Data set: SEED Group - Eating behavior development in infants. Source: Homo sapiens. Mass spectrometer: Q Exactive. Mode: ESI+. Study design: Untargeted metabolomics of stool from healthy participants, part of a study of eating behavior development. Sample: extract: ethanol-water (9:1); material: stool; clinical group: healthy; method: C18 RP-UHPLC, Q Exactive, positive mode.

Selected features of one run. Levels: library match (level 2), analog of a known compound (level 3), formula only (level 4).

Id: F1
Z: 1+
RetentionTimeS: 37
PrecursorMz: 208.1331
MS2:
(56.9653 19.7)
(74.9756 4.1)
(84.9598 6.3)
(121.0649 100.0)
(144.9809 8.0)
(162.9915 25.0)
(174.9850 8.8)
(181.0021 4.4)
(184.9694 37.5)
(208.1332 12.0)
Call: Composition C12H18NO2+; not identified further. (p = 0.97).
Peak assignments: 208.1332: C12H18NO2+ (precursor) | 121.0649: C8H9O+

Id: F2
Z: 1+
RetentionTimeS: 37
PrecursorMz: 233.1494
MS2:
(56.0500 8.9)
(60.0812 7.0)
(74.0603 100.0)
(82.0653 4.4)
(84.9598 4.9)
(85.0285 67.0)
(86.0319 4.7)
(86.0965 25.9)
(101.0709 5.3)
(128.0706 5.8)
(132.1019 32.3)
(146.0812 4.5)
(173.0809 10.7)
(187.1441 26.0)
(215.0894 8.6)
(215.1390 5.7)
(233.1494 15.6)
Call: Ion C10H21N2O4+, likely [M+H]+ of C10H20N2O4; structure open. Likely class: Carboxylic acids and derivatives. (p = 0.97).
Peak assignments: 233.1494: C10H21N2O4+ (precursor) | 215.1390: C10H19N2O3+ | 187.1441: C9H19N2O2+ | 173.0809: C8H13O4+ | 146.0812: C6H12NO3+ | 132.1019: C6H14NO2+ | 128.0706: C6H10NO2+ | 101.0709: C4H9N2O+ | 86.0965: C5H12N+ | 85.0285: C4H5O2+ | 82.0653: C5H8N+ | 74.0603: C3H8NO+ | 60.0812: C3H10N+ | 56.0500: C3H6N+

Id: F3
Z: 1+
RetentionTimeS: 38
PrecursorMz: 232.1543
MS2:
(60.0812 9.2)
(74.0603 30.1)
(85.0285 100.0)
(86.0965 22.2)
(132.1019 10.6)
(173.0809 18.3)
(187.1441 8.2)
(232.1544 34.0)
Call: acylcarnitine; CAR 4:0; C11H21NO4; [M+H]+.
Peak assignments: 232.1544: C11H22NO4+ (precursor) | 173.0809: C8H13O4+ | 132.1019: C6H14NO2+ | 86.0965: C5H12N+ | 85.0285: C4H5O2+ | 74.0603: C3H8NO+ | 60.0812: C3H10N+

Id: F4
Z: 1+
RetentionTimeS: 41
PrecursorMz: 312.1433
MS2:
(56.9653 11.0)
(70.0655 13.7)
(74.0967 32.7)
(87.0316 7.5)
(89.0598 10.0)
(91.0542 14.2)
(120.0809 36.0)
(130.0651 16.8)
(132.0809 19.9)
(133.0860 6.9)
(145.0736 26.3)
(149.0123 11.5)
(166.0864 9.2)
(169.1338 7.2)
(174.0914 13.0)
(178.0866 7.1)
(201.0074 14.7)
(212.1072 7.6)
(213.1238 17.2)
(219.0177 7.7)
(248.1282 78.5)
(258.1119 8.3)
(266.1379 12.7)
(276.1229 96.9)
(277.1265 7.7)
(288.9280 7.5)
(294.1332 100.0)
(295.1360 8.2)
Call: Ion C15H22NO6+, likely [M+H]+ of C15H21NO6; structure open. (p = 0.95).
Peak assignments: 294.1332: C15H20NO5+ | 276.1229: C15H18NO4+ | 266.1379: C14H20NO4+ | 258.1119: C15H16NO3+ | 248.1282: C14H18NO3+ | 212.1072: C14H14NO+ | 178.0866: C10H12NO2+ | 174.0914: C11H12NO+ | 166.0864: C9H12NO2+ | 132.0809: C9H10N+ | 130.0651: C9H8N+ | 120.0809: C8H10N+ | 91.0542: C7H7+ | 89.0598: C4H9O2+ | 74.0967: C4H12N+ | 70.0655: C4H8N+
Candidates for C15H21NO6 [M+H]+, with the chance of each: CC1OC(O)(CNC(Cc2ccccc2)C(=O)O)C(O)C1O (in silico) 13% | not listed 87%

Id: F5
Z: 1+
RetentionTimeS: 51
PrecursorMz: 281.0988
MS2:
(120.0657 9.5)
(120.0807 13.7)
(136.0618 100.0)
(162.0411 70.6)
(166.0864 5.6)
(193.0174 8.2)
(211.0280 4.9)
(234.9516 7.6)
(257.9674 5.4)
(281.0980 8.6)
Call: Ion C10H13N6O4+, likely [M+H]+ of C10H12N6O4; structure open. (p = 0.96).
Peak assignments: 281.0980: C10H13N6O4+ (precursor) | 162.0411: C6H4N5O+ | 136.0618: C5H6N5+ | 120.0657: C4H10NO3+
Candidates for C10H12N6O4 [M+H]+, with the chance of each: 3-hydroxy-2-(7H-purin-6-ylcarbamoylamino)butanoic acid, CC(O)C(NC(=O)Nc1ncnc2nc[nH]c12)C(=O)O 47% | not listed 53%

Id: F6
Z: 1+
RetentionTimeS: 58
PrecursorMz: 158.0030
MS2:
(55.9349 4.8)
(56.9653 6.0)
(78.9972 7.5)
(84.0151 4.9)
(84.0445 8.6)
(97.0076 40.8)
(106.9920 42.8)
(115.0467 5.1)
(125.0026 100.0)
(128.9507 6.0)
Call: Unassigned.

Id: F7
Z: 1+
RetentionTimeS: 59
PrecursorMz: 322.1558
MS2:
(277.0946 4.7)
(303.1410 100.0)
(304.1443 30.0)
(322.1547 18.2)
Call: Unknown.

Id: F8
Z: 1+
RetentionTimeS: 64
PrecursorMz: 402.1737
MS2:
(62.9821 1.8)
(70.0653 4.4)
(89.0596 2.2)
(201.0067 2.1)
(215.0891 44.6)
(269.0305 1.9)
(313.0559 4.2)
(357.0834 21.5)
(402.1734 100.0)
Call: No confident match or formula.

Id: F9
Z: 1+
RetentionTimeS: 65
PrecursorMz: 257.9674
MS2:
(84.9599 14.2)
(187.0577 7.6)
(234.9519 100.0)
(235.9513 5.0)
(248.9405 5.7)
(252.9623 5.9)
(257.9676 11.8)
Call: Not annotated.

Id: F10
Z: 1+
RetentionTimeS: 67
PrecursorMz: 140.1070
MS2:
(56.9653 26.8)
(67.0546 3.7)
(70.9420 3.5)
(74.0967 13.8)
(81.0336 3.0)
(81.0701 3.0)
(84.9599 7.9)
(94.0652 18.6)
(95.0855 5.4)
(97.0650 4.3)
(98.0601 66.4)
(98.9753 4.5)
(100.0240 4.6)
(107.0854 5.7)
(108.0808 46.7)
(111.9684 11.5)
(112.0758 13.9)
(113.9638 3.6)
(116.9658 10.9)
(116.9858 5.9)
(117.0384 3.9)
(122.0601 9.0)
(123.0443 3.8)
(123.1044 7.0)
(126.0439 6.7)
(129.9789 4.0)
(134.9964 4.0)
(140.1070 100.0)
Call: Ion C8H14NO+, likely [M+H]+ of C8H13NO; structure open. (p = 0.95).
Peak assignments: 140.1070: C8H14NO+ (precursor) | 112.0758: C6H10NO+ | 108.0808: C7H10N+ | 98.0601: C5H8NO+ | 97.0650: C6H9O+ | 95.0855: C7H11+ | 94.0652: C6H8N+ | 81.0701: C6H9+ | 81.0336: C5H5O+ | 74.0967: C4H12N+ | 67.0546: C5H7+

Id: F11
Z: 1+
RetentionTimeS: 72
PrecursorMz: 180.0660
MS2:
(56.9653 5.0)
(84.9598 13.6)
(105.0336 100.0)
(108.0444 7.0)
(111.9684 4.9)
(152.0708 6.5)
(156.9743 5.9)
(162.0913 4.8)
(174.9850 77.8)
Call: Composition C9H10NO3+; not identified further. Likely class: Benzene and substituted derivatives. (p = 1.00).
Peak assignments: 152.0708: C8H10NO2+ | 108.0444: C6H6NO+ | 105.0336: C7H5O+

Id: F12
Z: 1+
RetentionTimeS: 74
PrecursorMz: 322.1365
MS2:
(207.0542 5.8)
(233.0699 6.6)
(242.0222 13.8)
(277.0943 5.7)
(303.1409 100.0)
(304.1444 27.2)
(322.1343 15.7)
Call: Unknown.

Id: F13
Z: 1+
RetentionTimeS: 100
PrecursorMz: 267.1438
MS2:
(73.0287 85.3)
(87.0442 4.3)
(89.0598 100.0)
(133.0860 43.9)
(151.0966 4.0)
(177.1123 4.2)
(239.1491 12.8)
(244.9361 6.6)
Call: Ion C11H23O7+, likely [M+H]+ of C11H22O7; structure open. Likely class: Carboxylic acids and derivatives. (p = 0.98).
Peak assignments: 239.1491: C10H23O6+ | 177.1123: C8H17O4+ | 151.0966: C6H15O4+ | 89.0598: C4H9O2+ | 87.0442: C4H7O2+ | 73.0287: C3H5O2+
Candidates for C11H22O7 [M+H]+, with the chance of each: O=COCCOCCOCCOCCOCCO (in silico) 22% | not listed 78%

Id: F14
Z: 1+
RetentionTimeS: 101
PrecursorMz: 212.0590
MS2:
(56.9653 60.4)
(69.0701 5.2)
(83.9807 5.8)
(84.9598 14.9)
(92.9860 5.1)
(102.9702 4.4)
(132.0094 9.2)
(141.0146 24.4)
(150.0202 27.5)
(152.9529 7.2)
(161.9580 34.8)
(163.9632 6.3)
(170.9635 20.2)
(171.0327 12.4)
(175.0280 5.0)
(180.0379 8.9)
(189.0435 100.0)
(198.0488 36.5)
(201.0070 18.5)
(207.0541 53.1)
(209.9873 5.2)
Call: No confident match or formula.

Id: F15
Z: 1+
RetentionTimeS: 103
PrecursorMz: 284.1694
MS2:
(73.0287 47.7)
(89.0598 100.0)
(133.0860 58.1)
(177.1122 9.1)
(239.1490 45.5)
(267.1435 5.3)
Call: Ion C11H26NO7+, likely [M+NH4]+ of C11H22O7; structure open. Likely class: Carboxylic acids and derivatives. (p = 0.94).
Peak assignments: 267.1435: C11H23O7+ | 239.1490: C10H23O6+ | 177.1122: C8H17O4+ | 89.0598: C4H9O2+ | 73.0287: C3H5O2+
Candidates for C11H22O7 [M+NH4]+, with the chance of each: O=COCCOCCOCCOCCOCCO (in silico) 21% | not listed 79%

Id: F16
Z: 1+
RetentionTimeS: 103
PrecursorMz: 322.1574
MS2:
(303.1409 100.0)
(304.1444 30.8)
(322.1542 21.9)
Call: Unknown.

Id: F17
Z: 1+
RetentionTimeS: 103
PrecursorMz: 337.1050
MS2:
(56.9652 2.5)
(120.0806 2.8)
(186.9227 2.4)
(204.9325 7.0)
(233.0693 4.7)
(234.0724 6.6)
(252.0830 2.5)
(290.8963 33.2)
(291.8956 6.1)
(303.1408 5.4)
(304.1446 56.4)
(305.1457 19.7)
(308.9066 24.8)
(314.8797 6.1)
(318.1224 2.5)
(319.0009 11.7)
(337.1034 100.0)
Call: Not annotated.

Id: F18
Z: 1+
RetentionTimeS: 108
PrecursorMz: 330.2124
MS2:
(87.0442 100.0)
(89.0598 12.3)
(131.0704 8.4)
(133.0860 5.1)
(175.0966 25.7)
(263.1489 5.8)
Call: Composition C13H32NO8+; not identified further. Another ion of the same compound would help confirm this. (p = 0.95).
Peak assignments: 263.1489: C12H23O6+ | 175.0966: C8H15O4+ | 131.0704: C6H11O3+ | 89.0598: C4H9O2+ | 87.0442: C4H7O2+

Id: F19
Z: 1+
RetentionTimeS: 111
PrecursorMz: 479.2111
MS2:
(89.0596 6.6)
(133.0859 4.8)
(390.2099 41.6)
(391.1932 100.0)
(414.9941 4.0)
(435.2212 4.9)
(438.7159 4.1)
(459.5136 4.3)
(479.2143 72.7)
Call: Unassigned.

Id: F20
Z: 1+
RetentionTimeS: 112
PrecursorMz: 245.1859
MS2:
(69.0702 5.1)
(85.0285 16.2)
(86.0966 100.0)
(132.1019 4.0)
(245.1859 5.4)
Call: Formula C12H24N2O3, ion [M+H]+. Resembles Leucylleucine (CC(C)CC(N)C(O)=NC(CC(C)C)C(=O)O) but not peak for peak; possibly an isomer. The spectrum does not separate it from H-Leu-Ile-OH (CCC(C)C(NC(=O)C(N)CC(C)C)C(=O)O).
Peak assignments: 245.1859: C12H25N2O3+ (precursor) | 132.1019: C6H14NO2+ | 86.0966: C5H12N+

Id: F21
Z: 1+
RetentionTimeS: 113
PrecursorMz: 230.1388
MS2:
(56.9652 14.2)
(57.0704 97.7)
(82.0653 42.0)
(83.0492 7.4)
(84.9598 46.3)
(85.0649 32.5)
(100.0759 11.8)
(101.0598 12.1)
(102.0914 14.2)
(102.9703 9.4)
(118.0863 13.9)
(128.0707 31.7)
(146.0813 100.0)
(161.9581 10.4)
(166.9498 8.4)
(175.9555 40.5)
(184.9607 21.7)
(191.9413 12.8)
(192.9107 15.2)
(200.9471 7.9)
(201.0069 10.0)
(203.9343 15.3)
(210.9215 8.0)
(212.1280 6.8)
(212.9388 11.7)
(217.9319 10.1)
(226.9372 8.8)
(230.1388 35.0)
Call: Composition C11H20NO4+; not identified further. (p = 0.96).
Peak assignments: 230.1388: C11H20NO4+ (precursor) | 212.1280: C11H18NO3+ | 146.0813: C6H12NO3+ | 128.0707: C6H10NO2+ | 118.0863: C5H12NO2+ | 102.0914: C5H12NO+ | 101.0598: C5H9O2+ | 100.0759: C5H10NO+ | 85.0649: C5H9O+ | 83.0492: C5H7O+ | 82.0653: C5H8N+ | 57.0704: C4H9+

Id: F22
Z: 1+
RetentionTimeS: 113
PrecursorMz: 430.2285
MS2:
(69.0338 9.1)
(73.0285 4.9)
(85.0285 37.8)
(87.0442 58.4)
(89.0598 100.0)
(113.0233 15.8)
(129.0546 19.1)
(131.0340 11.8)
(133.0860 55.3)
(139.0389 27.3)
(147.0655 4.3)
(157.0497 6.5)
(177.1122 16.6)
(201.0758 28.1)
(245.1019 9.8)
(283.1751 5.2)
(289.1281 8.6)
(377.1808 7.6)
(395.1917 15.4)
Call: Ion C17H36NO11+, likely [M+NH4]+ of C17H32O11; structure open. (p = 0.95).
Peak assignments: 395.1917: C17H31O10+ | 377.1808: C17H29O9+ | 283.1751: C12H27O7+ | 201.0758: C9H13O5+ | 177.1122: C8H17O4+ | 157.0497: C7H9O4+ | 147.0655: C6H11O4+ | 139.0389: C7H7O3+ | 131.0340: C5H7O4+ | 129.0546: C6H9O3+ | 113.0233: C5H5O3+ | 89.0598: C4H9O2+ | 87.0442: C4H7O2+ | 85.0285: C4H5O2+ | 73.0285: C3H5O2+ | 69.0338: C4H5O+
